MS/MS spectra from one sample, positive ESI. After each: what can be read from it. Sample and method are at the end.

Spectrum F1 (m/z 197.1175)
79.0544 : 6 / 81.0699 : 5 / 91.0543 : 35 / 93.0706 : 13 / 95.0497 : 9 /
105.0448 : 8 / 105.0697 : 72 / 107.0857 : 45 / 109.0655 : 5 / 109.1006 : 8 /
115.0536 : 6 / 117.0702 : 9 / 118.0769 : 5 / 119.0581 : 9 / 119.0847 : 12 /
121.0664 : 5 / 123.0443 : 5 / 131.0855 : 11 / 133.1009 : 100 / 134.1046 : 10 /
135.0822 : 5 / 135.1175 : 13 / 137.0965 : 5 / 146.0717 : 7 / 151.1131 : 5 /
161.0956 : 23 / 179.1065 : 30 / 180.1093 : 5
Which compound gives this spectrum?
Level 2: Loliolide | C11H16O3 | [M+H]+ | CC1(C)CC(O)CC2(C)OC(=O)C=C12. Compound class: Organoheterocyclic compounds > Benzofurans. RT 3.5 min.
Peak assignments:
- 179.1065 C11H15O2+ (H2O lost)
- 161.0956 C11H13O+ (2 H2O lost)
- 137.0965 C9H13O+ (C2H4O2 lost)
- 135.1175 C10H15+ (CH2O3 lost)
- 133.1009 C10H13+ (CH2O2 + H2O lost)
- 131.0855 C10H11+ (CH6O3 lost)
- 123.0443 C7H7O2+ (C4H10O lost)
- 119.0847 C9H11+ (C2H6O3 lost)
- 117.0702 C9H9+ (C2H8O3 lost)
- 115.0536 C9H7+ (C2H10O3 lost)
- 109.1006 C8H13+ (C3H4O3 lost)
- 109.0655 C7H9O+ (C4H8O2 lost)
- 107.0857 C8H11+ (C3H6O3 lost)
- 105.0697 C8H9+ (C3H8O3 lost)
- 95.0497 C6H7O+
- 93.0706 C7H9+
- 91.0543 C7H7+
- 81.0699 C6H9+
- 79.0544 C6H7+

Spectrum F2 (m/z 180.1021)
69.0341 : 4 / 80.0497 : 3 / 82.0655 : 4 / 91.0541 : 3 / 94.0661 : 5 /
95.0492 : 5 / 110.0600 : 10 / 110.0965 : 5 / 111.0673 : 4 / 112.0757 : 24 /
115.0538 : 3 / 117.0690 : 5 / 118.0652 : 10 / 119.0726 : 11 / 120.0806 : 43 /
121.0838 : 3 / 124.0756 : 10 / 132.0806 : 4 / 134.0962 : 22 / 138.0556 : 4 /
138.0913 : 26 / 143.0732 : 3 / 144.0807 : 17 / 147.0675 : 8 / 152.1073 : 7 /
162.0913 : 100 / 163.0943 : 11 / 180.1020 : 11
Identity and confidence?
Likely formula C10H13NO2 ([M+H]+, ion C10H14NO2+). (p = 0.96). RT 3.1 min.
Peak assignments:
- 180.1020 precursor
- 162.0913 C10H12NO+ (H2O lost)
- 152.1073 C9H14NO+ (CO lost)
- 144.0807 C10H10N+ (2 H2O lost)
- 138.0913 C8H12NO+ (C2H2O lost)
- 138.0556 C7H8NO2+ (C3H6 lost)
- 134.0962 C9H12N+ (CH2O2 lost)
- 132.0806 C9H10N+ (CH4O2 lost)
- 124.0756 C7H10NO+ (C3H4O lost)
- 120.0806 C8H10N+ (C2H4O2 lost)
- 119.0726 C8H9N+•
- 118.0652 C8H8N+ (C2H6O2 lost)
- 117.0690 C9H9+ (CH5NO2 lost)
- 112.0757 C6H10NO+ (C4H4O lost)
- 110.0965 C7H12N+ (C3H2O2 lost)
- 110.0600 C6H8NO+ (C4H6O lost)
- 95.0492 C6H7O+ (C4H7NO lost)
- 94.0661 C6H8N+ (C4H6O2 lost)
- 82.0655 C5H8N+ (C5H6O2 lost)

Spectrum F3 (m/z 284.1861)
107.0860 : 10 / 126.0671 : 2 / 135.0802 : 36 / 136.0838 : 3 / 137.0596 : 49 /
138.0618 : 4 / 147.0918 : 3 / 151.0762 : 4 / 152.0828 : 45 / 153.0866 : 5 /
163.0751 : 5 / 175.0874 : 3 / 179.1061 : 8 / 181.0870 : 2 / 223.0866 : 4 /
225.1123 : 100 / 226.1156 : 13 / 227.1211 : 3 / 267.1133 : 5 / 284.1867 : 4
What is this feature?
Composition C15H26NO4+; not identified further. (p = 1.00). RT 3.6 min.
Peak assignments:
- 284.1867 precursor
- 225.1123 C12H17O4+ (C3H9N lost)
- 179.1061 C11H15O2+
- 152.0828 C9H12O2+•
- 137.0596 C8H9O2+
- 135.0802 C9H11O+
- 107.0860 C8H11+

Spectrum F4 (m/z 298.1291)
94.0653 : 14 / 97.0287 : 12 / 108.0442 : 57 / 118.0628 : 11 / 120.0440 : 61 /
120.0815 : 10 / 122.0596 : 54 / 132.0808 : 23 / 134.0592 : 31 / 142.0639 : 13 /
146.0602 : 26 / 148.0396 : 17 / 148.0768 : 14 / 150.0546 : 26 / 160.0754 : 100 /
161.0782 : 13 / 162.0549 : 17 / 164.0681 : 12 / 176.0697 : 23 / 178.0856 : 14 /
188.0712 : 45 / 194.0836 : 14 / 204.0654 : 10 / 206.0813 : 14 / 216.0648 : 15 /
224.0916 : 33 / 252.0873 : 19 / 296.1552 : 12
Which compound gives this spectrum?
Composition C14H20NO6+; not identified further. (p = 0.99). RT 3.0 min.
Peak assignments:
- 252.0873 C12H14NO5+ (C2H6O lost)
- 224.0916 C11H14NO4+ (C3H6O2 lost)
- 216.0648 C12H10NO3+ (C2H10O3 lost)
- 206.0813 C11H12NO3+ (C3H8O3 lost)
- 204.0654 C11H10NO3+ (C3H10O3 lost)
- 188.0712 C11H10NO2+
- 178.0856 C10H12NO2+
- 176.0697 C10H10NO2+
- 162.0549 C9H8NO2+
- 160.0754 C10H10NO+
- 150.0546 C8H8NO2+
- 148.0396 C8H6NO2+
- 146.0602 C9H8NO+
- 134.0592 C8H8NO+
- 132.0808 C9H10N+
- 122.0596 C7H8NO+
- 120.0815 C8H10N+
- 120.0440 C7H6NO+
- 108.0442 C6H6NO+
- 97.0287 C5H5O2+
- 94.0653 C6H8N+

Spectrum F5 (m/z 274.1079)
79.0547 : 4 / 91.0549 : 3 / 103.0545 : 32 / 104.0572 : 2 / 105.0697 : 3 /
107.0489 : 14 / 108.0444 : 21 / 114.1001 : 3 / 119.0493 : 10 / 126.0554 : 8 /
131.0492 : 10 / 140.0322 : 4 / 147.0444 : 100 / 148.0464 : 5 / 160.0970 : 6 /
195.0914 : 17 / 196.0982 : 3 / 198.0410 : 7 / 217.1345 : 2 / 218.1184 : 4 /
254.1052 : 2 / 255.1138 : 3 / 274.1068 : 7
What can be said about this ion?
Likely formula C15H15NO4 ([M+H]+, ion C15H16NO4+). (p = 0.72). RT 2.8 min.
Peak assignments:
- 274.1068 precursor
- 218.1184 C13H16NO2+ (C2O2 lost)
- 147.0444 C9H7O2+
- 131.0492 C9H7O+
- 126.0554 C6H8NO2+
- 119.0493 C8H7O+
- 108.0444 C6H6NO+
- 107.0489 C7H7O+
- 103.0545 C8H7+
- 79.0547 C6H7+

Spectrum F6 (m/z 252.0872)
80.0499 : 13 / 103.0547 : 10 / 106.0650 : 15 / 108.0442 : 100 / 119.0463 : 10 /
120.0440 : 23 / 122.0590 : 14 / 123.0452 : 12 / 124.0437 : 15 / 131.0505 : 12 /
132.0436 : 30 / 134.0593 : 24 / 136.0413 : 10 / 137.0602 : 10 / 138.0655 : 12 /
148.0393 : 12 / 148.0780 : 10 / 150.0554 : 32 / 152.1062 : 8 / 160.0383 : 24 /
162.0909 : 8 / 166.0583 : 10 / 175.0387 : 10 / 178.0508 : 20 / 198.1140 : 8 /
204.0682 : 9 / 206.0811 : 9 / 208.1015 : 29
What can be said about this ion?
Composition C12H14NO5+; not identified further. (p = 0.99). RT 3.1 min.
Ranked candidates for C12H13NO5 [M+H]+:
- 9% CCOC(=O)CC1C(=O)OCc2ccc(C=O)n21 (in silico)
- 4% CCOC(=O)C1(C)Oc2ccccc2N(O)C1=O
- 87% not listed
Peak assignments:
- 206.0811 C11H12NO3+ (CH2O2 lost)
- 178.0508 C9H8NO3+ (C3H6O2 lost)
- 175.0387 C10H7O3+ (C2H7NO2 lost)
- 162.0909 C10H12NO+ (C2H2O4 lost)
- 152.1062 C9H14NO+ (C3O4 lost)
- 150.0554 C8H8NO2+
- 148.0393 C8H6NO2+
- 137.0602 C8H9O2+
- 134.0593 C8H8NO+
- 132.0436 C8H6NO+
- 120.0440 C7H6NO+
- 108.0442 C6H6NO+
- 106.0650 C7H8N+
- 103.0547 C8H7+
- 80.0499 C5H6N+

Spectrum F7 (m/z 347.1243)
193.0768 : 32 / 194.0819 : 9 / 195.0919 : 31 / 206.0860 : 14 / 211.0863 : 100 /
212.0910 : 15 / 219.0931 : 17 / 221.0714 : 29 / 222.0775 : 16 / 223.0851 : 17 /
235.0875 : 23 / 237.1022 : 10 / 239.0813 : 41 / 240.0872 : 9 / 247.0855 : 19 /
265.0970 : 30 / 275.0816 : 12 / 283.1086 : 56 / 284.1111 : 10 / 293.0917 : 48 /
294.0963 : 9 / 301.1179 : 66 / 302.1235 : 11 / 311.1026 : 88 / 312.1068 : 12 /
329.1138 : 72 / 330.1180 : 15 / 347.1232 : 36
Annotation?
Likely formula C17H18N2O6 ([M+H]+, ion C17H19N2O6+). (p = 0.99). RT 2.7 min.
Ranked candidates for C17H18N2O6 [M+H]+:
- 14% O=C(O)c1cc2c([nH]c3ccccc32)c(C(O)CC(O)C(O)CO)n1 (in silico)
- 86% not listed
Peak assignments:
- 347.1232 precursor
- 329.1138 C17H17N2O5+ (H2O lost)
- 311.1026 C17H15N2O4+ (2 H2O lost)
- 301.1179 C16H17N2O4+ (CH2O2 lost)
- 293.0917 C17H13N2O3+ (3 H2O lost)
- 283.1086 C16H15N2O3+ (CH2O2 + H2O lost)
- 275.0816 C17H11N2O2+ (H8O4 lost)
- 265.0970 C16H13N2O2+ (CH6O4 lost)
- 239.0813 C14H11N2O2+
- 237.1022 C15H13N2O+
- 235.0875 C15H11N2O+
- 221.0714 C14H9N2O+
- 211.0863 C13H11N2O+
- 195.0919 C13H11N2+
- 193.0768 C13H9N2+

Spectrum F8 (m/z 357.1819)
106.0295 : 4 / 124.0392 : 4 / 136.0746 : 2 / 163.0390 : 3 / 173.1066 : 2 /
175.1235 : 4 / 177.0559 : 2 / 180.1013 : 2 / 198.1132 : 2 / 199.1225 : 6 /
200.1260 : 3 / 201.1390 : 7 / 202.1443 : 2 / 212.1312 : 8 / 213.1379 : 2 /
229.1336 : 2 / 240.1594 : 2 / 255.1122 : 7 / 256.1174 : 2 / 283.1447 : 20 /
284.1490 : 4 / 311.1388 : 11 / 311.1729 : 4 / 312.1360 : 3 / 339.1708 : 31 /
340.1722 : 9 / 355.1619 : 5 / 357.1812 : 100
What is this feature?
Ion formula probably C20H25N2O4+. (p = 0.60). RT 2.7 min.
Peak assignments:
- 357.1812 precursor
- 339.1708 C20H23N2O3+ (H2O lost)
- 311.1388 C18H19N2O3+ (C2H6O lost)
- 283.1447 C17H19N2O2+ (C3H6O2 lost)
- 255.1122 C15H15N2O2+
- 229.1336 C14H17N2O+
- 213.1379 C14H17N2+
- 212.1312 C14H16N2+•
- 201.1390 C13H17N2+
- 199.1225 C13H15N2+
- 198.1132 C10H16NO3+
- 180.1013 C10H14NO2+
- 175.1235 C11H15N2+
- 173.1066 C11H13N2+
- 163.0390 C9H7O3+
- 124.0392 C6H6NO2+
- 106.0295 C6H4NO+

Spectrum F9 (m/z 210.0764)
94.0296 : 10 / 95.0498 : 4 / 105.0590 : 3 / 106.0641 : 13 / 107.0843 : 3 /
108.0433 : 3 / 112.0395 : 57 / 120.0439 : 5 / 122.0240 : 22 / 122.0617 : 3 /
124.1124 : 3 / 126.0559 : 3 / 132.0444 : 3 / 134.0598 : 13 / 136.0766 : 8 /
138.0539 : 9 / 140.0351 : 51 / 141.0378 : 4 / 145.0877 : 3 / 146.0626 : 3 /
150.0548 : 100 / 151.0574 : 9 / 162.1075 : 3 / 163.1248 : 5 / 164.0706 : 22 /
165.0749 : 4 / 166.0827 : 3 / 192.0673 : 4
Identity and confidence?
Composition C10H12NO4+; not identified further. This ion alone may not settle the call. (p = 0.94). RT 2.9 min.
Peak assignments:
- 164.0706 C9H10NO2+ (CH2O2 lost)
- 150.0548 C8H8NO2+ (C2H4O2 lost)
- 140.0351 C6H6NO3+ (C4H6O lost)
- 136.0766 C8H10NO+ (C2H2O3 lost)
- 134.0598 C8H8NO+ (C2H4O3 lost)
- 122.0240 C6H4NO2+ (C4H8O2 lost)
- 120.0439 C7H6NO+ (C3H6O3 lost)
- 112.0395 C5H6NO2+ (C5H6O2 lost)
- 94.0296 C5H4NO+

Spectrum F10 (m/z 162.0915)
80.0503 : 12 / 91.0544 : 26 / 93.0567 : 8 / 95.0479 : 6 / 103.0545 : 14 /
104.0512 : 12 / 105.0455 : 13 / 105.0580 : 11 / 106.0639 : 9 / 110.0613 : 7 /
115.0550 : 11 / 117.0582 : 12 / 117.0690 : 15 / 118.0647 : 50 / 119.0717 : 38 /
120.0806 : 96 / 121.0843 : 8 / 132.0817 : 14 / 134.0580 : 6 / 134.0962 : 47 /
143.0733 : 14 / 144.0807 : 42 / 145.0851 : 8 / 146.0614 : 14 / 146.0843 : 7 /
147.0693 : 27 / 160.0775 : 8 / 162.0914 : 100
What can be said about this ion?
Composition C10H12NO+; not identified further. (p = 1.00). RT 3.2 min.
Peak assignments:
- 162.0914 precursor
- 144.0807 C10H10N+ (H2O lost)
- 143.0733 C10H9N+•
- 134.0962 C9H12N+ (CO lost)
- 132.0817 C9H10N+ (CH2O lost)
- 120.0806 C8H10N+ (C2H2O lost)
- 118.0647 C8H8N+ (C2H4O lost)
- 117.0690 C9H9+ (CH3NO lost)
- 117.0582 C8H7N+•
- 115.0550 C9H7+ (CH5NO lost)
- 105.0580 C7H7N+•
- 103.0545 C8H7+ (C2H5NO lost)
- 91.0544 C7H7+ (C3H5NO lost)
- 80.0503 C5H6N+ (C5H6O lost)

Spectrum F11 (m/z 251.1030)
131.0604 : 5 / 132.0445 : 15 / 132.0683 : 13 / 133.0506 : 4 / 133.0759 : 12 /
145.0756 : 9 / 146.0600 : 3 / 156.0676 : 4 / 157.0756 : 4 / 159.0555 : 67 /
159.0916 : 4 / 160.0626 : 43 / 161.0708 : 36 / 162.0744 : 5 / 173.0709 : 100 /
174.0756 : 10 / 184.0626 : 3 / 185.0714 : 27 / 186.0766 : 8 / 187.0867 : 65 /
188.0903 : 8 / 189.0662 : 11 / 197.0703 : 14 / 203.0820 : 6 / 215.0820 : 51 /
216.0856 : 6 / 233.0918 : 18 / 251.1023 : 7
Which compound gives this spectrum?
Likely formula C12H14N2O4 ([M+H]+, ion C12H15N2O4+). (p = 0.99). RT 2.9 min.
Ranked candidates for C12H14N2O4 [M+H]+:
- 18% 2-(furan-2-yl)-5-(2S,3S,4-trihydroxybutyl)pyrazine, OCC(O)C(O)Cc1cnc(-c2ccco2)cn1
- 12% 2-(furan-2-yl)-6-(2S,3S,4-trihydroxybutyl)pyrazine, OCC(O)C(O)Cc1cncc(-c2ccco2)n1
- 5% OCC(O)C(O)C(O)c1cnc2ccccc2n1
- 65% not listed
Peak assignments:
- 251.1023 precursor
- 233.0918 C12H13N2O3+ (H2O lost)
- 215.0820 C12H11N2O2+ (2 H2O lost)
- 203.0820 C11H11N2O2+ (CH4O2 lost)
- 197.0703 C12H9N2O+ (3 H2O lost)
- 189.0662 C10H9N2O2+ (C2H6O2 lost)
- 187.0867 C11H11N2O+ (CH2O2 + H2O lost)
- 185.0714 C11H9N2O+ (CH6O3 lost)
- 173.0709 C10H9N2O+ (C2H6O3 lost)
- 161.0708 C9H9N2O+ (C3H6O3 lost)
- 160.0626 C9H8N2O+•
- 159.0916 C10H11N2+ (C2H4O4 lost)
- 159.0555 C9H7N2O+ (C3H8O3 lost)
- 145.0756 C9H9N2+
- 133.0759 C8H9N2+
- 132.0683 C8H8N2+•
- 132.0445 C8H6NO+
- 131.0604 C8H7N2+

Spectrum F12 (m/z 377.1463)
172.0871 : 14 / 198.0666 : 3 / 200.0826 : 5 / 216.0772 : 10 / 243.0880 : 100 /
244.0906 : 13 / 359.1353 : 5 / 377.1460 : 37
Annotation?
Level 2: Riboflavin | C17H20N4O6 | [M+H]+ | Cc1cc2nc3c(=O)[nH]c(=O)nc-3n(CC(O)C(O)C(O)CO)c2cc1C. Belongs to Pteridines and derivatives. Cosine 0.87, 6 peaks. RT 3.3 min.
Peak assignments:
- 377.1460 precursor
- 359.1353 C17H19N4O5+ (H2O lost)
- 243.0880 C12H11N4O2+
- 200.0826 C11H10N3O+
- 198.0666 C11H8N3O+
- 172.0871 C10H10N3+

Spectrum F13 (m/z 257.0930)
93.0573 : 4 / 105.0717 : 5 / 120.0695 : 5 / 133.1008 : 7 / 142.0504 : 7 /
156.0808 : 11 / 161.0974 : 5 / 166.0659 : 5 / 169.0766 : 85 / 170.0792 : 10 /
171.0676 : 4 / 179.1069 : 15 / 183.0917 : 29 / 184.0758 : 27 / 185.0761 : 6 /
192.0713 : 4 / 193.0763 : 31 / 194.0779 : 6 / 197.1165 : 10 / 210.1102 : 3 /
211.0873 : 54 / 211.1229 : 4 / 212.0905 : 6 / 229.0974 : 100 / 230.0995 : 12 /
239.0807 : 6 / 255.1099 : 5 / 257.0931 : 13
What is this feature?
Likely formula C14H12N2O3 ([M+H]+, ion C14H13N2O3+). (p = 0.94). RT 3.5 min.
Ranked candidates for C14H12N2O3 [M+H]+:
- 28% dichotomine A, CC(O)c1nc(C(=O)O)cc2c1[nH]c1ccccc12
- 72% not listed
Peak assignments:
- 257.0931 precursor
- 239.0807 C14H11N2O2+ (H2O lost)
- 229.0974 C13H13N2O2+ (CO lost)
- 211.0873 C13H11N2O+ (CH2O2 lost)
- 193.0763 C13H9N2+ (CH2O2 + H2O lost)
- 184.0758 C12H10NO+ (C2H3NO2 lost)
- 183.0917 C12H11N2+ (C2H2O3 lost)
- 169.0766 C11H9N2+ (C3H4O3 lost)
- 166.0659 C12H8N+ (C2H5NO3 lost)
- 156.0808 C11H10N+
- 142.0504 C6H8NO3+

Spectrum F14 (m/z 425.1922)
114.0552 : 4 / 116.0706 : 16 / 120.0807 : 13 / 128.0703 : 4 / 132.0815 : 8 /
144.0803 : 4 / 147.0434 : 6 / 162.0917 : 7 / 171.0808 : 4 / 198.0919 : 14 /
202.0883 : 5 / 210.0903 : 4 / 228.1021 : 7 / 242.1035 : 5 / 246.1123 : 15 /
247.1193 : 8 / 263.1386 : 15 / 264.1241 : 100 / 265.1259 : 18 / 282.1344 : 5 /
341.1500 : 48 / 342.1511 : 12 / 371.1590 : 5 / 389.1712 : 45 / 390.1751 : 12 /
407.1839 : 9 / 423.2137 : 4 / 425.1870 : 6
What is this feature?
Likely formula C20H28N2O8 ([M+H]+, ion C20H29N2O8+). Likely class: Carboxylic acids and derivatives. (p = 0.99). RT 3.1 min.
Ranked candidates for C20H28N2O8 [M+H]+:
- 19% O=C(CNC(Cc1ccccc1)C(=O)N1CCCC1C(=O)O)C(O)C(O)C(O)CO (in silico)
- 4% O=C(O)C1CCCN1C(=O)C(Cc1ccccc1)NCC1(O)OC(CO)C(O)C1O (in silico)
- 77% not listed
Peak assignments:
- 425.1870 precursor
- 389.1712 C20H25N2O6+ (2 H2O lost)
- 371.1590 C20H23N2O5+ (3 H2O lost)
- 341.1500 C19H21N2O4+ (CH8O4 lost)
- 282.1344 C14H20NO5+
- 264.1241 C14H18NO4+
- 263.1386 C14H19N2O3+
- 246.1123 C14H16NO3+
- 228.1021 C14H14NO2+
- 198.0919 C13H12NO+
- 162.0917 C10H12NO+
- 147.0434 C9H7O2+
- 132.0815 C9H10N+
- 128.0703 C6H10NO2+
- 120.0807 C8H10N+
- 116.0706 C5H10NO2+

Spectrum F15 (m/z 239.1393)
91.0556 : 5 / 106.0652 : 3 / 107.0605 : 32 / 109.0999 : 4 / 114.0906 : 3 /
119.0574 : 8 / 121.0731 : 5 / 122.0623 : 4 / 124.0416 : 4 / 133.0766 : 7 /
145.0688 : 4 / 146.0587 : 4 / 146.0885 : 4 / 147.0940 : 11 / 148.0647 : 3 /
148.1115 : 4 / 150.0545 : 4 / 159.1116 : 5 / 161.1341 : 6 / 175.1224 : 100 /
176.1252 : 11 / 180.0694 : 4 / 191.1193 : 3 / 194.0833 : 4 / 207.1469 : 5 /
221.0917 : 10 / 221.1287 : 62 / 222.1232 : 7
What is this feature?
Likely formula C12H18N2O3 ([M+H]+, ion C12H19N2O3+). (p = 0.95). RT 2.7 min.
Peak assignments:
- 221.1287 C12H17N2O2+ (H2O lost)
- 175.1224 C11H15N2+ (CH2O2 + H2O lost)
- 133.0766 C8H9N2+
- 107.0605 C6H7N2+

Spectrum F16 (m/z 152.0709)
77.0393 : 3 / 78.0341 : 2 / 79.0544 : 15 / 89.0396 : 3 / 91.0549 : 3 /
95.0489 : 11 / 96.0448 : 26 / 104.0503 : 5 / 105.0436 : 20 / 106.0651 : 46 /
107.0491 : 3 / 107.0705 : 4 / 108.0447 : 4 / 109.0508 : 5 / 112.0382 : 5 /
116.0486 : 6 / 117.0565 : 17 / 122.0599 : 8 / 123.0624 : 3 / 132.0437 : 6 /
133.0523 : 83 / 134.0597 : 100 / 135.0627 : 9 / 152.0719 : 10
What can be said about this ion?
Composition C8H10NO2+; not identified further. (p = 1.00). RT 2.9 min.
Peak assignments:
- 152.0719 precursor
- 134.0597 C8H8NO+ (H2O lost)
- 133.0523 C8H7NO+•
- 122.0599 C7H8NO+ (CH2O lost)
- 117.0565 C8H7N+•
- 116.0486 C8H6N+ (2 H2O lost)
- 106.0651 C7H8N+ (CH2O2 lost)
- 104.0503 C7H6N+ (CH4O2 lost)
- 96.0448 C5H6NO+ (C3H4O lost)
- 95.0489 C6H7O+ (C2H3NO lost)
- 79.0544 C6H7+ (C2H3NO2 lost)

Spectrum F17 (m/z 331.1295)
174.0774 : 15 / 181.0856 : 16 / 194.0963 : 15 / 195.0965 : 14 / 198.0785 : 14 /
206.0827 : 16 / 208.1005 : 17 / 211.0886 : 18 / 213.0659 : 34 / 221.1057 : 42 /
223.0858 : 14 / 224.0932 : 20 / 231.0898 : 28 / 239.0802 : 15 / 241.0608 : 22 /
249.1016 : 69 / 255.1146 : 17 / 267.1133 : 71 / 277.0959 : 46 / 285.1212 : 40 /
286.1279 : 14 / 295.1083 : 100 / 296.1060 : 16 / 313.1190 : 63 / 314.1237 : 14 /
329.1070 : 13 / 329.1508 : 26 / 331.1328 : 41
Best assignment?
Likely formula C17H18N2O5 ([M+H]+, ion C17H19N2O5+). Likely class: Harmala alkaloids. (p = 0.95). RT 3.3 min.
Peak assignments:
- 331.1328 precursor
- 313.1190 C17H17N2O4+ (H2O lost)
- 295.1083 C17H15N2O3+ (2 H2O lost)
- 267.1133 C16H15N2O2+ (CH2O2 + H2O lost)
- 249.1016 C16H13N2O+ (CH6O4 lost)
- 241.0608 C13H9N2O3+ (C4H10O2 lost)
- 231.0898 C13H13NO3+•
- 223.0858 C14H11N2O+
- 221.1057 C12H15NO3+•
- 213.0659 C12H9N2O2+
- 208.1005 C14H12N2+•
- 198.0785 C12H10N2O+•
- 194.0963 C14H12N+
- 181.0856 C10H13O3+

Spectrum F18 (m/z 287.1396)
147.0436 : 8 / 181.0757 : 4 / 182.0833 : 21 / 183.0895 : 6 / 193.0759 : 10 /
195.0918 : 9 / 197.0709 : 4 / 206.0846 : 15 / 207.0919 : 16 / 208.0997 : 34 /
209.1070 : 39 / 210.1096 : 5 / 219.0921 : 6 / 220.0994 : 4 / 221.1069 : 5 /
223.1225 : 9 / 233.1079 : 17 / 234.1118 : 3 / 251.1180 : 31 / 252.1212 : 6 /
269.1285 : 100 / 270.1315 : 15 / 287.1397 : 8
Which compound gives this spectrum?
Likely formula C16H18N2O3 ([M+H]+, ion C16H19N2O3+). Likely class: Harmala alkaloids. (p = 1.00). RT 3.1 min.
Ranked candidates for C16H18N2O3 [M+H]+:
- 7% 5-(9H-pyrido[3,4-b]indol-1-yl)pentane-1,2,5-triol, OCC(O)CCC(O)c1nccc2c1[nH]c1ccccc12 (in silico)
- 5% CC(C(O)CO)C(O)c1nccc2c1[nH]c1ccccc12 (in silico)
- 3% OCC(O)C(O)CCc1nccc2c1[nH]c1ccccc12 (in silico)
- 85% not listed
Peak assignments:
- 287.1397 precursor
- 269.1285 C16H17N2O2+ (H2O lost)
- 251.1180 C16H15N2O+ (2 H2O lost)
- 233.1079 C16H13N2+ (3 H2O lost)
- 223.1225 C15H15N2+ (CH2O2 + H2O lost)
- 221.1069 C15H13N2+ (CH6O3 lost)
- 219.0921 C15H11N2+ (CH8O3 lost)
- 209.1070 C14H13N2+ (C2H6O3 lost)
- 208.0997 C14H12N2+•
- 207.0919 C14H11N2+ (C2H8O3 lost)
- 206.0846 C14H10N2+•
- 195.0918 C13H11N2+ (C3H8O3 lost)
- 193.0759 C13H9N2+ (C3H10O3 lost)
- 182.0833 C12H10N2+•
- 147.0436 C9H7O2+

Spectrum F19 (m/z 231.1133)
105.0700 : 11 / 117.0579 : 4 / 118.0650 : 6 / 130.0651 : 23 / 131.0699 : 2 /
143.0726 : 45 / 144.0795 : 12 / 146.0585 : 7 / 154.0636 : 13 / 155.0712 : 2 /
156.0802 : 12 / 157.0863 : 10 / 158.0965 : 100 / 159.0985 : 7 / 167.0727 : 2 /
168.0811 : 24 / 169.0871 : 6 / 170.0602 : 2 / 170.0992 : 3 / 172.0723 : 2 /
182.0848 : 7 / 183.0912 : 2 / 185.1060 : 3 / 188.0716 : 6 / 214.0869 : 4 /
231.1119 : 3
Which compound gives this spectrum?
[M+H]+, C13H14N2O2, CC1NC(C(=O)O)Cc2c1[nH]c1ccccc21, Tetrahydroharman-3-carboxylic acid [level 2]. (Alkaloids and derivatives > Harmala alkaloids). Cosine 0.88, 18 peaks. RT 2.6 min.
Peak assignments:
- 231.1119 precursor
- 214.0869 C13H12NO2+ (NH3 lost)
- 188.0716 C11H10NO2+ (C2H5N lost)
- 168.0811 C12H10N+ (CH5NO2 lost)
- 158.0965 C11H12N+ (C2H3NO2 lost)
- 156.0802 C11H10N+ (C2H5NO2 lost)
- 143.0726 C10H9N+•
- 130.0651 C9H8N+ indolylmethyl (quinolinium)
- 118.0650 C8H8N+

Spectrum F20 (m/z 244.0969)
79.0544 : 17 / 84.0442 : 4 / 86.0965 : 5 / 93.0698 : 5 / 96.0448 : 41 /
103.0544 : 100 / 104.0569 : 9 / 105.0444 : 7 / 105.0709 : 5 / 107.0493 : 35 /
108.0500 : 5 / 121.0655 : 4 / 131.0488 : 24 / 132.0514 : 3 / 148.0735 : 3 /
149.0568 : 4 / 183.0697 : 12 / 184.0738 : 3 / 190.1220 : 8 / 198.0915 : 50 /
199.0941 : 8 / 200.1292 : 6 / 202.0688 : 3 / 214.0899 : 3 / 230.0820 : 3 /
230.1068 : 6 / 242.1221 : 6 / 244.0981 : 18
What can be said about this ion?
Likely formula C14H13NO3 ([M+H]+, ion C14H14NO3+). (p = 0.81). RT 2.7 min.
Ranked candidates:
- 8% 2-(2-formylpyrrol-1-yl)-3-phenylpropanoic acid, O=Cc1cccn1C(Cc1ccccc1)C(=O)O as [M+H]+
- 6% O=C(O)C(Cc1ccccc1)n1ccccc1=O as [M+H]+ (in silico)
- 4% 2-(3-hydroxypyridin-1-ium-1-yl)-3-phenylpropanoate, O=C(O)C(Cc1ccccc1)[n+]1cccc(O)c1 as [M+H]+
- 4% 3-phenyl-2-pyridin-2-yloxypropanoic acid, O=C(O)C(Cc1ccccc1)Oc1ccccn1 as [M+H]+
- 78% not listed
Peak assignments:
- 244.0981 precursor
- 198.0915 C13H12NO+ (CH2O2 lost)
- 131.0488 C9H7O+
- 121.0655 C8H9O+
- 107.0493 C7H7O+
- 105.0709 C8H9+
- 103.0544 C8H7+
- 96.0448 C5H6NO+
- 93.0698 C7H9+
- 79.0544 C6H7+

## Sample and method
Source given for the study: food metagenome
Acquired on: maXis
This injection: food category: food_source_plant; setting: solid material, frozen; method: C18 reverse phase UHPLC, ESI positive, Bruker maXis impact HD; extract: ethanol-water (19:1); material: paprika_ground
Dataset: GFOP - Food - Beverage - Data set 1
MassIVE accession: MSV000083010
